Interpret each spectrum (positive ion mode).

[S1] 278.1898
58.066 : 33 (C3H8N+)
67.055 : 19 (C5H7+)
81.070 : 18 (C6H9+)
84.081 : 118 (C5H10N+)
91.054 : 381 (C7H7+)
105.070 : 303 (C8H9+)
106.074 : 16
117.070 : 312 (C9H9+)
118.074 : 28
129.071 : 29 (C10H9+)
149.023 : 123
155.087 : 97
179.087 : 33
191.086 : 127 (C15H11+)
192.091 : 17
204.093 : 18
205.104 : 79
218.113 : 80
226.950 : 15
233.132 : 453 (C18H17+)
234.136 : 128
278.190 : 999 (C20H24N+ precursor)
Interpretation: Composition C20H24N+; not identified further. Class: Dibenzocycloheptenes. Observed at 236 s.

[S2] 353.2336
69.071 : 432 (C5H9+)
71.086 : 967 (C5H11+)
81.070 : 999 (C6H9+)
91.055 : 505 (C7H7+)
93.071 : 596 (C7H9+)
95.087 : 562 (C7H11+)
99.081 : 829 (C6H11O+)
101.061 : 825 (C5H9O2+)
105.071 : 513 (C8H9+)
111.044 : 704 (C6H7O2+)
117.071 : 456 (C9H9+)
119.087 : 568
129.056 : 436
131.087 : 495
133.103 : 438
145.103 : 420
157.103 : 484
159.117 : 796 (C12H15+)
173.135 : 566
203.110 : 448
299.204 : 412
317.215 : 578
Interpretation: Composition C20H33O5+; not identified further. Observed at 237 s.

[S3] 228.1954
55.055 : 125 (C4H7+)
67.055 : 288 (C5H7+)
69.070 : 236 (C5H9+)
81.070 : 418 (C6H9+)
83.086 : 423 (C6H11+)
85.065 : 80 (C5H9O+)
93.071 : 104 (C7H9+)
95.085 : 999 (C7H11+)
96.090 : 94
97.101 : 288 (C7H13+)
107.086 : 67 (C8H11+)
109.101 : 664 (C8H13+)
110.106 : 82
119.086 : 176 (C9H11+)
121.103 : 101
123.118 : 102
133.103 : 257
147.119 : 113
151.150 : 106
175.148 : 551 (C13H19+)
176.154 : 100
193.159 : 201 (C13H21O+)
Interpretation: Composition C13H26NO2+; not identified further. Class: Fatty Acyls. Observed at 241 s.

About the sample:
Organism or sample type: Mus musculus
MS platform: Q-Exactive
Preparation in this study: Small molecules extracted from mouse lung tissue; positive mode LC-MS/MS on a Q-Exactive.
Time: 8 weeks
Latitude and longitude as deposited: 32.84 N, 117.26 W
Genotype: LDLR knockout
Material: lung tissue
Medium: high-fat diet
Treatment: air control
Method: positive mode LC-MS/MS, Q-Exactive
Setting: On counter
Dataset: Mouse Lung Tissue Extract
Repository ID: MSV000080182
